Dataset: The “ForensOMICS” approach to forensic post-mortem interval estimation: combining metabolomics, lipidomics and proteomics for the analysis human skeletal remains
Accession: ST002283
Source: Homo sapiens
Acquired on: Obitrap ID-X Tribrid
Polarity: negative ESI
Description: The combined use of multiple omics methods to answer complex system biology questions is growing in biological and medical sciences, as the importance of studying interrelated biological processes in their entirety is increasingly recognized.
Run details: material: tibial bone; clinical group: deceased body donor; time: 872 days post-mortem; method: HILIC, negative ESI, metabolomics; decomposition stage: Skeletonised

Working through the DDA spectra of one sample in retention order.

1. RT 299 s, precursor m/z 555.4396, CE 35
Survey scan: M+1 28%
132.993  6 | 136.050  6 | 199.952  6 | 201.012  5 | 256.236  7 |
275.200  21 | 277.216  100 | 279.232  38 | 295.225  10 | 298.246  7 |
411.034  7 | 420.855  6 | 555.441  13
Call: Composition C36H59O4-; not identified further. Class: Fatty Acyls. Estimated probability 1.00.
Peak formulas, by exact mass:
  555.441 precursor
  295.225 C18H31O3-
  279.232 C18H31O2-
  277.216 C18H29O2-
  275.200 C18H27O2-

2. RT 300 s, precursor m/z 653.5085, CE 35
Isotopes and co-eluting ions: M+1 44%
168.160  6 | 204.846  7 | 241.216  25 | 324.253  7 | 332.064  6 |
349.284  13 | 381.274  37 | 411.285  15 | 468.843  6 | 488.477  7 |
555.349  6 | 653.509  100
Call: Likely formula C37H70N2O7 ([M-H]-, ion C37H69N2O7-). Class: Carboxylic acids and derivatives. Estimated probability 0.93.
Peak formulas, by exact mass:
  653.509 precursor
  411.285 C22H39N2O5-
  381.274 C21H37N2O4-
  349.284 C21H37N2O2-
  324.253 C19H34NO3-
  241.216 C15H29O2-
Ranked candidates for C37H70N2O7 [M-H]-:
  CC(C)CCCCCCCCCCCC(=O)OC(CCCCCCCCCCCC(C)C)CC(=O)NCC(=O)NC(CO)C(=O)O, p=0.26
  NAGlySer 15:0/17:0, CCCCCCCCCCCCCCC(=O)OC(CCCCCCCC)CCCCCCCC(=O)NCC(=O)NC(CO)C(=O)O, p=0.12
  other, p=0.62

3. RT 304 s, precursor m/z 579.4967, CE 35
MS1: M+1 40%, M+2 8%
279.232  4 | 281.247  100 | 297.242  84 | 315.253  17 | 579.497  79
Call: Composition C36H67O5-; not identified further. Class: Fatty Acyls. Estimated probability 0.92.
Peak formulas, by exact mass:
  579.497 precursor
  315.253 C18H35O4-
  297.242 C18H33O3-
  281.247 C18H33O2-
  279.232 C18H31O2-

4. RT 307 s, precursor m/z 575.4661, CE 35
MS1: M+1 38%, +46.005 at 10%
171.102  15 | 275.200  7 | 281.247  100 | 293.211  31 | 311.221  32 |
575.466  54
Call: Composition C34H64NaO5-; not identified further. This ion alone may not settle the call. Estimated probability 0.93.
Peak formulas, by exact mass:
  575.466 precursor
  171.102 C9H15O3-

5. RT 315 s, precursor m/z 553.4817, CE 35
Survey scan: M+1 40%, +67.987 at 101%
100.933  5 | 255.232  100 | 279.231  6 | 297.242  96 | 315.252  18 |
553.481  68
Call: Composition C34H65O5-; not identified further. Class: Fatty Acyls. Estimated probability 0.98.
Peak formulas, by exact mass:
  553.481 precursor
  315.252 C18H35O4-
  297.242 C18H33O3-
  279.231 C18H31O2-
  255.232 C16H31O2-

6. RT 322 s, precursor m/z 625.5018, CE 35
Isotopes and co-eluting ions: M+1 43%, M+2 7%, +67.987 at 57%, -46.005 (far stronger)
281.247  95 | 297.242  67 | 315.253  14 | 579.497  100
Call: Composition C37H69O7-; not identified further. Class: Fatty Acyls. Estimated probability 0.98.
Peak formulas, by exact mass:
  579.497 C36H67O5- (loss of CH2O2)
  315.253 C18H35O4-
  297.242 C18H33O3-
  281.247 C18H33O2-

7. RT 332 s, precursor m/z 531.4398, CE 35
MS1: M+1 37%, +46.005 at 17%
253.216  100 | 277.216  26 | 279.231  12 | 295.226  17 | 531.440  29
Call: Composition C34H59O4-; not identified further. Class: Fatty Acyls. Estimated probability 1.00.
Peak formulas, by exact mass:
  531.440 precursor
  295.226 C18H31O3-
  279.231 C18H31O2-
  277.216 C18H29O2-
  253.216 C16H29O2-

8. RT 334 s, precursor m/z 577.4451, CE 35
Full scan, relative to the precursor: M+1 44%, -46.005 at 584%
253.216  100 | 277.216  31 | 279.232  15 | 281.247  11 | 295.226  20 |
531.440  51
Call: Composition C35H61O6-; not identified further. Class: Fatty Acyls. Estimated probability 0.98.
Peak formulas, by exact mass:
  531.440 C34H59O4- (loss of CH2O2)
  295.226 C18H31O3-
  281.247 C18H33O2-
  279.232 C18H31O2-
  277.216 C18H29O2-
  253.216 C16H29O2-

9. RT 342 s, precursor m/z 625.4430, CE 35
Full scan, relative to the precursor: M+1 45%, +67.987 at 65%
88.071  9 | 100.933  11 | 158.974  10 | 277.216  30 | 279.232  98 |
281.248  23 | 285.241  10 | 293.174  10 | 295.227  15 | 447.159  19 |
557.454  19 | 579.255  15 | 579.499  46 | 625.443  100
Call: Not annotated.

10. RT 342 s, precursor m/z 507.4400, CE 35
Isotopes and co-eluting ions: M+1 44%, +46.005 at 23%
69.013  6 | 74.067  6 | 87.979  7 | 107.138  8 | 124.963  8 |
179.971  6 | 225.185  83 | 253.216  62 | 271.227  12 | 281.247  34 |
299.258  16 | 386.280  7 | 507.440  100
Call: Composition C32H59O4-; not identified further. Class: Fatty Acyls. Estimated probability 1.00.
Peak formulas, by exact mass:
  507.440 precursor
  299.258 C18H35O3-
  281.247 C18H33O2-
  271.227 C16H31O3-
  253.216 C16H29O2-
  225.185 C14H25O2-

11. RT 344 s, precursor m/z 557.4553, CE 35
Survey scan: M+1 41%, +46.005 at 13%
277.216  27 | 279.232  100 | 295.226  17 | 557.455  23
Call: Composition C36H61O4-; not identified further. Class: Fatty Acyls. Estimated probability 1.00.
Peak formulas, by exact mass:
  557.455 precursor
  295.226 C18H31O3-
  279.232 C18H31O2-
  277.216 C18H29O2-

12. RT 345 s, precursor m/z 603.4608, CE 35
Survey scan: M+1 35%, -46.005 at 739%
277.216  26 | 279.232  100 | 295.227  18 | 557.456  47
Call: Composition C37H63O6-; not identified further. Class: Fatty Acyls. Estimated probability 0.99.
Peak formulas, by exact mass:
  557.456 C36H61O4- (loss of CH2O2)
  295.227 C18H31O3-
  279.232 C18H31O2-
  277.216 C18H29O2-

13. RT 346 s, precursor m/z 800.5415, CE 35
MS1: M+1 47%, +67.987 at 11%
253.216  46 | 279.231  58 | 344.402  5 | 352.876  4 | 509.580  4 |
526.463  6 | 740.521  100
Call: Level 3: PC 16:1_18:2 | C42H78NO8P | [M+HCOO]-.
Peak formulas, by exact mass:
  740.521 C41H75NO8P- (loss of C2H4O2)
  526.463 C35H60NO2-
  279.231 C18H31O2-
  253.216 C16H29O2-

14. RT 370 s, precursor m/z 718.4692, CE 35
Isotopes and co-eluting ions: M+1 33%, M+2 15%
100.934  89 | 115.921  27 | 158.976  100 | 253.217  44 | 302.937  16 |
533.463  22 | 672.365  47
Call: Unassigned.

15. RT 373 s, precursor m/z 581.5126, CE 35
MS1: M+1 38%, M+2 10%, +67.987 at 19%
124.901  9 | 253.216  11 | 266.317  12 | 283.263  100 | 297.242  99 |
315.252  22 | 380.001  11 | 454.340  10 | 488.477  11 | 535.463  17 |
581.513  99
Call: Composition C36H69O5-; not identified further. Estimated probability 0.97.
Peak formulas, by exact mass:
  581.513 precursor
  315.252 C18H35O4-
  297.242 C18H33O3-
  283.263 C18H35O2-
  253.216 C16H29O2-

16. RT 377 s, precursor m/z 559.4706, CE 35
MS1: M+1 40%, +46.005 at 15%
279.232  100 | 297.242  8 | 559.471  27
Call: Composition C36H63O4-; not identified further. Class: Fatty Acyls. Estimated probability 1.00.
Peak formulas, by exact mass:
  559.471 precursor
  297.242 C18H33O3-
  279.232 C18H31O2-

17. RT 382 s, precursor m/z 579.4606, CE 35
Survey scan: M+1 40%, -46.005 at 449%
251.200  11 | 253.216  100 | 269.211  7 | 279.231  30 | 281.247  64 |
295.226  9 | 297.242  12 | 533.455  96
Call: Composition C35H63O6-; not identified further. Class: Fatty Acyls. Estimated probability 0.99.
Peak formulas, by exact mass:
  533.455 C34H61O4- (loss of CH2O2)
  297.242 C18H33O3-
  295.226 C18H31O3-
  281.247 C18H33O2-
  279.231 C18H31O2-
  269.211 C16H29O3-
  253.216 C16H29O2-
  251.200 C16H27O2-

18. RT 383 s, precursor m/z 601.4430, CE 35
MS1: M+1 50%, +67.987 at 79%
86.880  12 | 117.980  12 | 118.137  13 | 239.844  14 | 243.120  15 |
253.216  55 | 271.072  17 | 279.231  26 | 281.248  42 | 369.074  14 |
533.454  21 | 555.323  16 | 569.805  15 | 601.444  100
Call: Composition C35H62NaO6-; not identified further. This ion alone may not settle the call. Estimated probability 0.97.

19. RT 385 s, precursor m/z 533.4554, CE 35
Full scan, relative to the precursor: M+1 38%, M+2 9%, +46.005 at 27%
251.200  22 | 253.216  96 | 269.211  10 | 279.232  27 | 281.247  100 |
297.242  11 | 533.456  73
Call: Composition C34H61O4-; not identified further. Estimated probability 1.00.
Peak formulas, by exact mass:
  533.456 precursor
  297.242 C18H33O3-
  281.247 C18H33O2-
  279.232 C18H31O2-
  269.211 C16H29O3-
  253.216 C16H29O2-
  251.200 C16H27O2-

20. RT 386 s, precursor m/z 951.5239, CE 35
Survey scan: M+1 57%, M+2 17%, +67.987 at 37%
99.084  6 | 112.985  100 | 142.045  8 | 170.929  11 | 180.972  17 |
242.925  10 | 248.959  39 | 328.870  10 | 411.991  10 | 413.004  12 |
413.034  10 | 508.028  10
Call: No confident match or formula.

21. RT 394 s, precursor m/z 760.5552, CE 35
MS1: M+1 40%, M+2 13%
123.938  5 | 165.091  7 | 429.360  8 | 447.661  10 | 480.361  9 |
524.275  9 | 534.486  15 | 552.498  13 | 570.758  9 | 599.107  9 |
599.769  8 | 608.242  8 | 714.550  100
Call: Composition C41H78NO11-; not identified further. Class: Sphingolipids. Estimated probability 1.00.
Peak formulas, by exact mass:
  714.550 C40H76NO9- (loss of CH2O2)
  552.498 C34H66NO4-
  534.486 C34H64NO3-
  429.360 C25H49O5-
  165.091 C10H13O2-

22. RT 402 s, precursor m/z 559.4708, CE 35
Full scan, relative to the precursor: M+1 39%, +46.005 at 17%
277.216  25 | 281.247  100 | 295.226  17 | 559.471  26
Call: Composition C36H63O4-; not identified further. Class: Fatty Acyls. Estimated probability 1.00.
Peak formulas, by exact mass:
  559.471 precursor
  295.226 C18H31O3-
  281.247 C18H33O2-
  277.216 C18H29O2-

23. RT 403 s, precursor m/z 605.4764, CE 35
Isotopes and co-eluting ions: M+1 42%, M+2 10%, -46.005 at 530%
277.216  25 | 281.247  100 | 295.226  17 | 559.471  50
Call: Composition C37H65O6-; not identified further. Class: Fatty Acyls. Estimated probability 0.99.
Peak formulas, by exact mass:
  559.471 C36H63O4- (loss of CH2O2)
  295.226 C18H31O3-
  281.247 C18H33O2-
  277.216 C18H29O2-

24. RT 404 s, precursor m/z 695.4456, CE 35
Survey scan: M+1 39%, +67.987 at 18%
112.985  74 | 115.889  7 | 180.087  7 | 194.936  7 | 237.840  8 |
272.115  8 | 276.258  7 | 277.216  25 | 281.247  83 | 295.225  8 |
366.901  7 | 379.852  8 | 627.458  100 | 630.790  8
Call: Not annotated.

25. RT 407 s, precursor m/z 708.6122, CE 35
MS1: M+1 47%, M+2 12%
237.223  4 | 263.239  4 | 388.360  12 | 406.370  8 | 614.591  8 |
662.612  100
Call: Composition C43H82NO6-; not identified further. Estimated probability 0.99.
Peak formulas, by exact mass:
  662.612 C42H80NO4- (loss of CH2O2)
  614.591 C41H76NO2- (loss of C2H6O4)
  406.370 C26H48NO2-
  388.360 C26H46NO-
  263.239 C18H31O-
  237.223 C16H29O-

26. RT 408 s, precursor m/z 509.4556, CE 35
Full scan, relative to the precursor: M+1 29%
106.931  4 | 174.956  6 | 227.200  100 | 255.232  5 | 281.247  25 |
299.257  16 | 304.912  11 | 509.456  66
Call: Composition C32H61O4-; not identified further. Class: Fatty Acyls. Estimated probability 1.00.
Peak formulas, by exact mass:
  509.456 precursor
  299.257 C18H35O3-
  281.247 C18H33O2-
  255.232 C16H31O2-
  227.200 C14H27O2-

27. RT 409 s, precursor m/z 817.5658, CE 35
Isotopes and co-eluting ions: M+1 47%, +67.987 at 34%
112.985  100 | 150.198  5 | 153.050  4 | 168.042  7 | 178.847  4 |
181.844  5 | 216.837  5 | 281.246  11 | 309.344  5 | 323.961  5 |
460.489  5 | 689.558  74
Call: Composition C41H83N2NaO10P-; not identified further. This ion alone may not settle the call. Estimated probability 0.97.
Peak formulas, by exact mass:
  153.050 C3H9N2O5-
  112.985 C2H2NaO4-

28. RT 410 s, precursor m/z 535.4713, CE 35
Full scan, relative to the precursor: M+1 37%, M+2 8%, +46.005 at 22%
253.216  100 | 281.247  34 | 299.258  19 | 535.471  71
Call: Composition C34H63O4-; not identified further. Class: Fatty Acyls. Estimated probability 0.99.
Peak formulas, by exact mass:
  535.471 precursor
  299.258 C18H35O3-
  281.247 C18H33O2-
  253.216 C16H29O2-

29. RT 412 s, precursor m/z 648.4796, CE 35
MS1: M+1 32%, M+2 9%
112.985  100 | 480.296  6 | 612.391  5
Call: Composition C36H67NNaO7-; not identified further. This ion alone may not settle the call. Estimated probability 0.97.
Peak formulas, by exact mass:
  480.296 C24H43NNaO7-
  112.985 C2H2NaO4-

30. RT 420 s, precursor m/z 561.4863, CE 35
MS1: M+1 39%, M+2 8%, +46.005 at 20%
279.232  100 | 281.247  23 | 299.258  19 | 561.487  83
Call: Composition C36H65O4-; not identified further. Class: Fatty Acyls. Estimated probability 0.99.
Peak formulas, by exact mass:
  561.487 precursor
  299.258 C18H35O3-
  281.247 C18H33O2-
  279.232 C18H31O2-

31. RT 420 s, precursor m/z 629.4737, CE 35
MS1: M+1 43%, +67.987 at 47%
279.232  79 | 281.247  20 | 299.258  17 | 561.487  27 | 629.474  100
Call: Composition C37H66NaO6-; not identified further. This ion alone may not settle the call. Estimated probability 0.91.
Peak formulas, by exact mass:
  629.474 precursor
  299.258 C18H35O3-

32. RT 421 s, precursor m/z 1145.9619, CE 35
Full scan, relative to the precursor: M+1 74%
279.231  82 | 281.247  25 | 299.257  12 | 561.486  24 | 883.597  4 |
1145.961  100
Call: Composition C72H130NaO8-; not identified further. This ion alone may not settle the call. Estimated probability 0.91.
Peak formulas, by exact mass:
  1145.961 precursor
  299.257 C18H35O3-

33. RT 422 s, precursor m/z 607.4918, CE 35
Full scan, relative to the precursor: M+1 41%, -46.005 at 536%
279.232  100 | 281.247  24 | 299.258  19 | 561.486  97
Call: Composition C37H67O6-; not identified further. Class: Fatty Acyls. Estimated probability 1.00.
Peak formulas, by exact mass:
  561.486 C36H65O4- (loss of CH2O2)
  299.258 C18H35O3-
  281.247 C18H33O2-
  279.232 C18H31O2-
